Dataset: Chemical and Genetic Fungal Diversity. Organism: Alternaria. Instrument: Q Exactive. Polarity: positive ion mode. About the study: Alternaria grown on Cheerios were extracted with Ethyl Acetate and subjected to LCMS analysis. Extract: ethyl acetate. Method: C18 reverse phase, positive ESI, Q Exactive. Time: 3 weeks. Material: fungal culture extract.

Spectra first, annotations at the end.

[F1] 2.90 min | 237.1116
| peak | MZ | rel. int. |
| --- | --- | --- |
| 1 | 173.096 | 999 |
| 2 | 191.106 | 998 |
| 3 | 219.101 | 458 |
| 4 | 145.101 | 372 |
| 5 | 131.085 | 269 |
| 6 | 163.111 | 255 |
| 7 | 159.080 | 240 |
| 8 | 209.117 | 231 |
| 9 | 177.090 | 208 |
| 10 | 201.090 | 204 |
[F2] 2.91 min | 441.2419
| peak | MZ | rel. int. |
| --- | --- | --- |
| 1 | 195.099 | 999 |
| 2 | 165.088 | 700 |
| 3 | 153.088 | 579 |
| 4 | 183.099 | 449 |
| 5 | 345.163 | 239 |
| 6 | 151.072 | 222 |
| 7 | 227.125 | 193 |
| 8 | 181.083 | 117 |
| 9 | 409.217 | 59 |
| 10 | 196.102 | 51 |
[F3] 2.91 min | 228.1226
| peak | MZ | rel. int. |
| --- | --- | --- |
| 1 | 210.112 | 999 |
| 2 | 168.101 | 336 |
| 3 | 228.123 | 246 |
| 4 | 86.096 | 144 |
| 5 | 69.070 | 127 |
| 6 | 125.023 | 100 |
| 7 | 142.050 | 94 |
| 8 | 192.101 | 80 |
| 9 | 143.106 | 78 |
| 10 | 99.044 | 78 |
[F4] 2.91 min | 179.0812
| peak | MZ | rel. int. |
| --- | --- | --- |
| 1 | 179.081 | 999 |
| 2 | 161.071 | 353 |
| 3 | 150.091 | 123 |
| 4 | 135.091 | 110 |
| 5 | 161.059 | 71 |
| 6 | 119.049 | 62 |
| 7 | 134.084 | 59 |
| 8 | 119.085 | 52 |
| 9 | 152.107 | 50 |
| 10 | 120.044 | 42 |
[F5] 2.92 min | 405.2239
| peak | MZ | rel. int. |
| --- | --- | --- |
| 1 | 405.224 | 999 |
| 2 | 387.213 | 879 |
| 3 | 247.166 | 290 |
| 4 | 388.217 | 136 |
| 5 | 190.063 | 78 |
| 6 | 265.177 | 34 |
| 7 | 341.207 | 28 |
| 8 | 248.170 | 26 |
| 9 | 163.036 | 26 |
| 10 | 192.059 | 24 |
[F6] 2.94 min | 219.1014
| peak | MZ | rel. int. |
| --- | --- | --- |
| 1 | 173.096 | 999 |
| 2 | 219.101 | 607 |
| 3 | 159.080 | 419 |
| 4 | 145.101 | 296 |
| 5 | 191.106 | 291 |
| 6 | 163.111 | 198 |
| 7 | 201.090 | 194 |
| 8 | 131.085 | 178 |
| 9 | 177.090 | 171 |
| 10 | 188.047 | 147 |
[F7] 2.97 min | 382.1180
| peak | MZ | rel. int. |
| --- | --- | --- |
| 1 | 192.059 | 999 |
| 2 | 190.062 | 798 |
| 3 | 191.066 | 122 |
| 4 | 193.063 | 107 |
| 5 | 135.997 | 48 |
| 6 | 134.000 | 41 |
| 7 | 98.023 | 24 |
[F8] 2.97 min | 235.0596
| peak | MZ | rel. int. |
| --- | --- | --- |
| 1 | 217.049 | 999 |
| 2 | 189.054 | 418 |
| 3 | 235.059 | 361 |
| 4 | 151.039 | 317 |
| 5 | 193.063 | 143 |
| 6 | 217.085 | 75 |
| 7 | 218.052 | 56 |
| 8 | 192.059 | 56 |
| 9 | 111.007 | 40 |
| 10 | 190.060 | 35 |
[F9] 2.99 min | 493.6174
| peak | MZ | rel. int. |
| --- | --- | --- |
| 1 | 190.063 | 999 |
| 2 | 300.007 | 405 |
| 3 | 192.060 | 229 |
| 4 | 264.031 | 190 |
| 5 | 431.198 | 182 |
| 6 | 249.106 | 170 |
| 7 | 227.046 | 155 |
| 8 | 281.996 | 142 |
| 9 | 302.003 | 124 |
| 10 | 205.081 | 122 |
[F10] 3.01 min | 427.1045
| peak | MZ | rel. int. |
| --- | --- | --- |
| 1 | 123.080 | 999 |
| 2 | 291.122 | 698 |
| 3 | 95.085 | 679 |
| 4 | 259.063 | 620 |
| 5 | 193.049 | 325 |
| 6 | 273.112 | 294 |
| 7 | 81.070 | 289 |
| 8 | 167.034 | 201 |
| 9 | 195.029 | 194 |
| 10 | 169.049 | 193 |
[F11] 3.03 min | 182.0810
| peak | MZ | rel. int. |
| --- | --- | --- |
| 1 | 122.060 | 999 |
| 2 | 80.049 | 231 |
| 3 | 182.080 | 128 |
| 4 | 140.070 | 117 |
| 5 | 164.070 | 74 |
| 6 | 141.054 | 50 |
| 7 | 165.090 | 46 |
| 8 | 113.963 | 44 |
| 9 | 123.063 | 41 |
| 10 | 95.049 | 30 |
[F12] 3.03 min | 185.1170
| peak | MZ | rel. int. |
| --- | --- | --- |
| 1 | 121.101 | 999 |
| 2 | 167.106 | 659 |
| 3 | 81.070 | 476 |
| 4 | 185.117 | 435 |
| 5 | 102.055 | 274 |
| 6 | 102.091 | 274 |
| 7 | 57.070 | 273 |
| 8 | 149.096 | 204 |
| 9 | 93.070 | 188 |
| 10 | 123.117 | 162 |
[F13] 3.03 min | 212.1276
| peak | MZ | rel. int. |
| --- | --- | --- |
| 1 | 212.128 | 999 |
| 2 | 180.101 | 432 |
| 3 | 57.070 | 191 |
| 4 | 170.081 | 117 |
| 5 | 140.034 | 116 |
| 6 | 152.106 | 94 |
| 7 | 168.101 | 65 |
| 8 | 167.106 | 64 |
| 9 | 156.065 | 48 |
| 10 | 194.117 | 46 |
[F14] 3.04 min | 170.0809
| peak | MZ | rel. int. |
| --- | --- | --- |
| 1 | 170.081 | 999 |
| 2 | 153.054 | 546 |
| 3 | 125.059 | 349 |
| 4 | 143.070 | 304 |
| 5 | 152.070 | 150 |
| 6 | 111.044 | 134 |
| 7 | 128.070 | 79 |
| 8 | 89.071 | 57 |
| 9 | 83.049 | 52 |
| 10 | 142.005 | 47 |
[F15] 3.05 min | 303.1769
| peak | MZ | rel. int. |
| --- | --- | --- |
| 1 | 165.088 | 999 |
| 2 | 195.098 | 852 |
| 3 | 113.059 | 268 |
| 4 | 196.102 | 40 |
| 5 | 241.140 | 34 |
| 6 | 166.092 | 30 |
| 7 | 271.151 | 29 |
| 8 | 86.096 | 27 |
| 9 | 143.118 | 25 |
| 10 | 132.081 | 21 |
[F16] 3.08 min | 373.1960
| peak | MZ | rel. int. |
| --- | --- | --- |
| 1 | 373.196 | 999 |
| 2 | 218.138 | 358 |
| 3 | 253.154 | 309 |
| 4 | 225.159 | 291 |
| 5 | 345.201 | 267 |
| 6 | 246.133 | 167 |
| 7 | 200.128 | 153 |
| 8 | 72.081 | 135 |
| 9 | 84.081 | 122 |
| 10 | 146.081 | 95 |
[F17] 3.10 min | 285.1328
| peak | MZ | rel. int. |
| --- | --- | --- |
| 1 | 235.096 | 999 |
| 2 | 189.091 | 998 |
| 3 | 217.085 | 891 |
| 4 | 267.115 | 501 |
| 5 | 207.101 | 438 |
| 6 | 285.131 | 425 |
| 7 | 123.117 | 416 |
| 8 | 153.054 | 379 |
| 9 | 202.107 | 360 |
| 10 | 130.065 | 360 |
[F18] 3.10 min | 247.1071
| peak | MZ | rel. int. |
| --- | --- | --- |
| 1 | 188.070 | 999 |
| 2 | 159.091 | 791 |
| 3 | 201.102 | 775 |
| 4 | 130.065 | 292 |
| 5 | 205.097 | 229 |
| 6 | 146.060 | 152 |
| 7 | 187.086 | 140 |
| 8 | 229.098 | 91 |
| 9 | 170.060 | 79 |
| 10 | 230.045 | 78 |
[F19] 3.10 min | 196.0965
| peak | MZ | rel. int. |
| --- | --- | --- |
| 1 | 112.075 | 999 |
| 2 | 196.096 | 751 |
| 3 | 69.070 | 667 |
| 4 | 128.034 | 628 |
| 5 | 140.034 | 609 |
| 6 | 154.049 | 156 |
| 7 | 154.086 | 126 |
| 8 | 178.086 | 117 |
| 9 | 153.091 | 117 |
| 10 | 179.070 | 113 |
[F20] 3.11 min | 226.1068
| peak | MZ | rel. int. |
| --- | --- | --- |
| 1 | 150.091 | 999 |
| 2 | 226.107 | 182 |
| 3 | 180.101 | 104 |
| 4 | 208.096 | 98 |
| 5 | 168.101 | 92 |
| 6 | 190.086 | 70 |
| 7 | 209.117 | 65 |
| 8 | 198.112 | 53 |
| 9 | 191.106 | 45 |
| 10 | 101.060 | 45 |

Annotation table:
F1 (237.1116): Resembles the [M+H]+ spectrum of a known compound (CC(C(=O)O)=C1CCC2(C)CCC(=O)C(C)C2C1=O, m/z 265.1434); the precursor differs by -C2H4. Likely C13H16O4, observed as [M+H]+. The formula is firmer than the structure.
Assigned peaks: 219.101 C13H15O3+; 209.117 C12H17O3+; 201.090 C13H13O2+; 191.106 C12H15O2+; 177.090 C11H13O2+; 173.096 C12H13O+; 163.111 C11H15O+; 159.080 C11H11O+; 145.101 C11H13+; 131.085 C10H11+
F2 (441.2419): Not annotated.
F3 (228.1226): Ion C11H18NO4+, likely [M+H]+ of C11H17NO4; structure open.
Assigned peaks: 228.123 C11H18NO4+ precursor; 210.112 C11H16NO3+; 192.101 C11H14NO2+; 168.101 C9H14NO2+; 143.106 C8H15O2+; 142.050 C6H8NO3+; 125.023 C6H5O3+; 99.044 C5H7O2+; 86.096 C5H12N+; 69.070 C5H9+
F4 (179.0812): Ion formula C9H11N2O2+; adduct and structure open.
Assigned peaks: 179.081 C9H11N2O2+ precursor; 161.071 C9H9N2O+; 135.091 C8H11N2+; 134.084 C8H10N2+•; 120.044 C7H6NO+; 119.049 C8H7O+
F5 (405.2239): Ion C21H34NaO6+, likely [M+Na]+ of C21H34O6; structure open. Class: Prenol lipids.
Assigned peaks: 405.224 C21H34NaO6+ precursor; 387.213 C21H32NaO5+; 247.166 C14H24NaO2+
F6 (219.1014): Ion formula C13H15O3+; adduct and structure open.
Assigned peaks: 219.101 C13H15O3+ precursor; 201.090 C13H13O2+; 191.106 C12H15O2+; 177.090 C11H13O2+; 173.096 C12H13O+; 163.111 C11H15O+; 159.080 C11H11O+; 145.101 C11H13+; 131.085 C10H11+
F7 (382.1180): No annotation.
F8 (235.0596): Ion C12H11O5+, likely [M+H]+ of C12H10O5; structure open.
Possible structures for C12H10O5 [M+H]+ (probability): 6-(2,4-dihydroxy-6-methylphenyl)-4-hydroxypyran-2-one, Cc1cc(O)cc(O)c1-c1cc(O)cc(=O)o1 (37%); 3-acetyl-4,7-dihydroxy-5-methylchromen-2-one, CC(=O)c1c(O)c2c(C)cc(O)cc2oc1=O (12%); 6-[(3,5-dihydroxyphenyl)methyl]-4-hydroxypyran-2-one, O=c1cc(O)cc(Cc2cc(O)cc(O)c2)o1 (3%); not listed (48%)
Assigned peaks: 235.059 C12H11O5+ precursor; 217.049 C12H9O4+; 189.054 C11H9O3+; 151.039 C8H7O3+
F9 (493.6174): Not annotated.
F10 (427.1045): Ion C19H23O9S+, likely [M+H]+ of C19H22O9S; structure open.
Possible structures for C19H22O9S [M+H]+ (probability): CC1CCCC(S(=O)CC(=O)C(=O)O)CC(=O)c2c(O)cc(O)cc2CC(=O)O1 (in silico) (7%); Cyclosulfoxicurvularin, CC1CCCC2C(C(=O)c3c(O)cc(O)cc3CC(=O)O1)C(O)(C(=O)O)C[S+]2[O-] (5%); not listed (88%)
Assigned peaks: 291.122 C16H19O5+; 273.112 C16H17O4+; 259.063 C11H15O5S+; 195.029 C9H7O5+; 193.049 C10H9O4+; 169.049 C8H9O4+; 167.034 C8H7O4+; 123.080 C8H11O+; 95.085 C7H11+; 81.070 C6H9+
F11 (182.0810): Ion C9H12NO3+, likely [M+H]+ of C9H11NO3; structure open.
Assigned peaks: 182.080 C9H12NO3+ precursor; 164.070 C9H10NO2+; 141.054 C7H9O3+; 140.070 C7H10NO2+; 122.060 C7H8NO+; 80.049 C5H6N+
F12 (185.1170): Ion C10H17O3+, likely [M+H]+ of C10H16O3; structure open.
Assigned peaks: 185.117 C10H17O3+ precursor; 167.106 C10H15O2+; 149.096 C10H13O+; 123.117 C9H15+; 93.070 C7H9+; 81.070 C6H9+; 57.070 C4H9+
F13 (212.1276): Ion formula C11H18NO3+; adduct and structure open.
Assigned peaks: 212.128 C11H18NO3+ precursor; 194.117 C11H16NO2+; 180.101 C10H14NO2+; 170.081 C8H12NO3+; 168.101 C9H14NO2+; 167.106 C10H15O2+; 156.065 C7H10NO3+; 152.106 C9H14NO+; 140.034 C6H6NO3+; 57.070 C4H9+
F14 (170.0809): Ion formula C8H12NO3+; adduct and structure open.
Assigned peaks: 170.081 C8H12NO3+ precursor; 153.054 C8H9O3+; 152.070 C8H10NO2+; 143.070 C7H11O3+; 128.070 C6H10NO2+; 125.059 C7H9O2+; 111.044 C6H7O2+; 83.049 C5H7O+
F15 (303.1769): Ion formula C11H23N6O4+; adduct and structure open.
Assigned peaks: 165.088 C6H9N6+; 113.059 C6H9O2+
F16 (373.1960): Ion C17H29N2O7+, likely [M+H]+ of C17H28N2O7; structure open.
Assigned peaks: 373.196 C17H29N2O7+ precursor; 345.201 C16H29N2O6+; 253.154 C13H21N2O3+; 246.133 C11H20NO5+; 225.159 C12H21N2O2+; 218.138 C10H20NO4+; 200.128 C10H18NO3+; 146.081 C6H12NO3+; 84.081 C5H10N+; 72.081 C4H10N+
F17 (285.1328): Ion C14H21O6+, likely [M+H]+ of C14H20O6; structure open.
Assigned peaks: 285.131 C14H21O6+ precursor; 235.096 C13H15O4+; 217.085 C13H13O3+; 207.101 C12H15O3+; 189.091 C12H13O2+; 153.054 C8H9O3+; 123.117 C9H15+
F18 (247.1071): [M+H]+, C13H14N2O3, CC(O)=NC(Cc1c[nH]c2ccccc12)C(=O)O, N-Acetyltryptophan [level 2].
Assigned peaks: 229.098 C13H13N2O2+; 205.097 C11H13N2O2+; 201.102 C12H13N2O+; 188.070 C11H10NO2+ (*C(Cc1c[nH]c2ccccc12)C(=O)O); 187.086 C11H11N2O+; 170.060 C11H8NO+; 159.091 C10H11N2+ tryptophan immonium; 146.060 C9H8NO+; 130.065 C9H8N+ indolylmethyl (quinolinium)
F19 (196.0965): Ion formula C10H14NO3+; adduct and structure open.
Assigned peaks: 196.096 C10H14NO3+ precursor; 179.070 C10H11O3+; 178.086 C10H12NO2+; 154.086 C8H12NO2+; 154.049 C7H8NO3+; 153.091 C9H13O2+; 140.034 C6H6NO3+; 128.034 C5H6NO3+; 112.075 C6H10NO+; 69.070 C5H9+
F20 (226.1068): Ion C11H16NO4+, likely [M+H]+ of C11H15NO4; structure open.
Assigned peaks: 226.107 C11H16NO4+ precursor; 208.096 C11H14NO3+; 198.112 C10H16NO3+; 190.086 C11H12NO2+; 180.101 C10H14NO2+; 168.101 C9H14NO2+; 150.091 C9H12NO+; 101.060 C5H9O2+
